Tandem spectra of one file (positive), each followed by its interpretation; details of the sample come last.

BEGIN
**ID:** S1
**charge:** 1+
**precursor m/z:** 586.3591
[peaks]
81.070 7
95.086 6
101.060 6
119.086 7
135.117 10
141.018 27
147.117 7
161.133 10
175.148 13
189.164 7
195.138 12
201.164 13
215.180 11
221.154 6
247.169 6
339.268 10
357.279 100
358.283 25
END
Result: Ion C30H52NO10+, likely [M+NH4]+ of C30H48O10; structure open. (p = 0.96). RT = 4.2 min.
Peak formulas, by exact mass: 357.279: C24H37O2+; 247.169: C16H23O2+; 221.154: C14H21O2+; 215.180: C16H23+; 201.164: C15H21+; 195.138: C12H19O2+; 189.164: C14H21+; 175.148: C13H19+; 161.133: C12H17+; 147.117: C11H15+; 141.018: C6H5O4+; 135.117: C10H15+; 119.086: C9H11+; 101.060: C5H9O2+; 95.086: C7H11+; 81.070: C6H9+
Chance of each structure for C30H48O10 [M+NH4]+: CC(CCC(=O)O)C1CCC2C3C(O)CC4CC(OC5OC(C(=O)O)C(O)C(O)C5O)CCC4(C)C3CCC12C 0.14; chenodeoxycholoyl-24-O-(beta-glucuronate), CC(CCC(=O)OC1OC(C(=O)O)C(O)C(O)C1O)C1CCC2C3C(O)CC4CC(O)CCC4(C)C3CCC12C 0.11; hyodeoxycholate 6-O-(beta-glucuronate), CC(CCC(=O)O)C1CCC2C3CC(OC4OC(C(=O)O)C(O)C(O)C4O)C4CC(O)CCC4(C)C3CCC12C 0.06; deoxycholic acid 3-glucuronide, CC(CCC(=O)O)C1CCC2C3CCC4CC(OC5OC(C(=O)O)C(O)C(O)C5O)CCC4(C)C3CC(O)C12C 0.05; not listed 0.64

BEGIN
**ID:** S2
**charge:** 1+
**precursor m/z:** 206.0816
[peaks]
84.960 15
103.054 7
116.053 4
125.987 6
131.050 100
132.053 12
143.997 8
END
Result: The ion is C11H12NO3+. (p = 0.97). RT = 2.9 min.
Peak formulas, by exact mass: 131.050: C9H7O+ loss of C2H5NO2; 103.054: C8H7+ loss of C3H5NO3

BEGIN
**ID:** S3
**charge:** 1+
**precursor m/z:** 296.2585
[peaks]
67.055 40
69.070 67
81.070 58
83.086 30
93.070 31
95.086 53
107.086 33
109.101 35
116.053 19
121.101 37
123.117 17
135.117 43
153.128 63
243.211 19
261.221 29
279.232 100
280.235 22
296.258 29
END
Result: The ion is C18H34NO2+. (p = 1.00). RT = 5.4 min.
Peak formulas, by exact mass: 296.258: C18H34NO2+ (precursor); 279.232: C18H31O2+ loss of NH3; 261.221: C18H29O+ loss of H2O + NH3; 243.211: C18H27+ loss of 2 H2O + NH3; 153.128: C10H17O+ loss of C8H17NO; 135.117: C10H15+ loss of C8H19NO2; 123.117: C9H15+ loss of C9H19NO2; 121.101: C9H13+ loss of C9H21NO2; 109.101: C8H13+ loss of C10H21NO2; 107.086: C8H11+ loss of C10H23NO2; 95.086: C7H11+; 93.070: C7H9+; 83.086: C6H11+; 81.070: C6H9+; 69.070: C5H9+; 67.055: C5H7+

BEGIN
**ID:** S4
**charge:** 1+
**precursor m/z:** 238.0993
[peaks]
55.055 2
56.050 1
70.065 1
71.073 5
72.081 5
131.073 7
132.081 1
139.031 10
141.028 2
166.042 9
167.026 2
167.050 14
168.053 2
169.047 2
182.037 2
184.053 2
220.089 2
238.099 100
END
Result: The ion is C13H17ClNO+. Class: Oxazinanes. (p = 1.00). RT = 2.7 min.
Peak formulas, by exact mass: 238.099: C13H17ClNO+ (precursor); 220.089: C13H15ClN+ loss of H2O; 184.053: C9H11ClNO+ loss of C4H6; 182.037: C9H9ClNO+ loss of C4H8; 167.050: C9H10ClN+•; 167.026: C9H8ClO+ loss of C4H9N; 166.042: C9H9ClN+ loss of C4H8O; 139.031: C8H8Cl+ loss of C5H9NO; 132.081: C9H10N+ loss of C4H7ClO; 131.073: C9H9N+•; 72.081: C4H10N+ loss of C9H7ClO; 70.065: C4H8N+ loss of C9H9ClO; 56.050: C3H6N+ loss of C10H11ClO; 55.055: C4H7+ loss of C9H10ClNO

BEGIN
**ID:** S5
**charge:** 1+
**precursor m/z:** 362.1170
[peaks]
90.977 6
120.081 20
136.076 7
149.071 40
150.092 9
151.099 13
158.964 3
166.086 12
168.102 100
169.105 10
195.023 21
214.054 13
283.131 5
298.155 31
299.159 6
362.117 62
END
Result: Level 3: C17H19N3O4S | [M+H]+ | Omeprazole sulfone or isomer | COc1ccc2[nH]c(S(=O)(=O)Cc3ncc(C)c(OC)c3C)nc2c1. RT = 3.3 min.
Peak formulas, by exact mass: 362.117: C17H20N3O4S+ (precursor); 298.155: C17H20N3O2+ loss of O2S; 214.054: C9H12NO3S+ loss of C8H8N2O; 168.102: C9H14NO2+ loss of C8H6N2O2S; 166.086: C9H12NO2+ loss of C8H8N2O2S; 151.099: C9H13NO+•; 150.092: C9H12NO+; 149.071: C8H9N2O+; 136.076: C8H10NO+; 120.081: C8H10N+

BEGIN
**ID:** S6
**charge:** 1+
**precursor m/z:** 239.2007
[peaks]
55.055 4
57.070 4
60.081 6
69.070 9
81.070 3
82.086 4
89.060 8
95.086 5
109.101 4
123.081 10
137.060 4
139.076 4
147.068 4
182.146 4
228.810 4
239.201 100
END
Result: The ion is C15H27O2+. (p = 0.99). RT = 5.0 min.
Peak formulas, by exact mass: 239.201: C15H27O2+ (precursor); 139.076: C8H11O2+ loss of C7H16; 123.081: C8H11O+ loss of C7H16O; 109.101: C8H13+ loss of C7H14O2; 95.086: C7H11+ loss of C8H16O2; 81.070: C6H9+ loss of C9H18O2; 69.070: C5H9+ loss of C10H18O2; 57.070: C4H9+ loss of C11H18O2; 55.055: C4H7+ loss of C11H20O2
Chance of each structure for C15H26O2 [M+H]+: Geranyl 3-methylbutanoate, CC(C)=CCCC(C)=CCOC(=O)CC(C)C 0.22; [(2E)-3,7-dimethylocta-2,6-dienyl] 2-methylbutanoate, CCC(C)C(=O)OCC=C(C)CCC=C(C)C 0.19; [(2E)-3,7-dimethylocta-2,6-dienyl] pentanoate, CCCCC(=O)OCC=C(C)CCC=C(C)C 0.13; not listed 0.46

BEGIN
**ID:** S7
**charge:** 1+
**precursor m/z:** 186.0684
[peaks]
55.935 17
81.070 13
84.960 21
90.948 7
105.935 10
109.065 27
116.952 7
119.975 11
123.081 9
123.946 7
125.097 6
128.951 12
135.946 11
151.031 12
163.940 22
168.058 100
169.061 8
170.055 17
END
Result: The ion is C9H13ClNO+. Class: Benzene and substituted derivatives. Possibly formed in the source. (p = 0.93). RT = 3.0 min.
Peak formulas, by exact mass: 168.058: C9H11ClN+ loss of H2O; 151.031: C9H8Cl+ loss of H2O + NH3; 125.097: C8H13O+ loss of CClN; 123.081: C8H11O+ loss of CH2ClN; 109.065: C7H9O+ loss of C2H4ClN; 81.070: C6H9+ loss of C3H4ClNO

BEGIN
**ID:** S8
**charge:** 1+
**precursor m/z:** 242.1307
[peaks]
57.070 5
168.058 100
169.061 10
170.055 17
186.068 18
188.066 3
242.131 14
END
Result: Best structure, with high confidence: threo-Dihydrobupropion, CC(NC(C)(C)C)C(O)c1cccc(Cl)c1 (C13H20ClNO, [M+H]+). Class: Benzene and substituted derivatives. (p = 0.96). RT = 3.0 min.
Peak formulas, by exact mass: 242.131: C13H21ClNO+ (precursor); 186.068: C9H13ClNO+ (piece *NC(C)C(O)c1cccc(Cl)c1); 168.058: C9H11ClN+ loss of C4H10O; 57.070: C4H9+ (piece *C(C)(C)C)
Chance of each structure for C13H20ClNO [M+H]+: threo-Dihydrobupropion, CC(NC(C)(C)C)C(O)c1cccc(Cl)c1 0.96; not listed 0.04

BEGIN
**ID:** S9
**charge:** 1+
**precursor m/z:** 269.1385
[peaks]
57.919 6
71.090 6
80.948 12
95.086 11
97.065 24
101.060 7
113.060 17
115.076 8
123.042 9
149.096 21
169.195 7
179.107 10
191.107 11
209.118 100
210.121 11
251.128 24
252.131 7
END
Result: The ion is C14H21O5+. (p = 0.99). RT = 3.9 min.
Peak formulas, by exact mass: 251.128: C14H19O4+ loss of H2O; 209.118: C12H17O3+ loss of C2H4O2; 191.107: C12H15O2+ loss of C2H6O3; 179.107: C11H15O2+ loss of C3H6O3; 149.096: C10H13O+ loss of C4H8O4; 115.076: C6H11O2+ loss of C8H10O3; 113.060: C6H9O2+ loss of C8H12O3; 101.060: C5H9O2+ loss of C9H12O3; 97.065: C6H9O+ loss of C8H12O4; 95.086: C7H11+ loss of C7H10O5
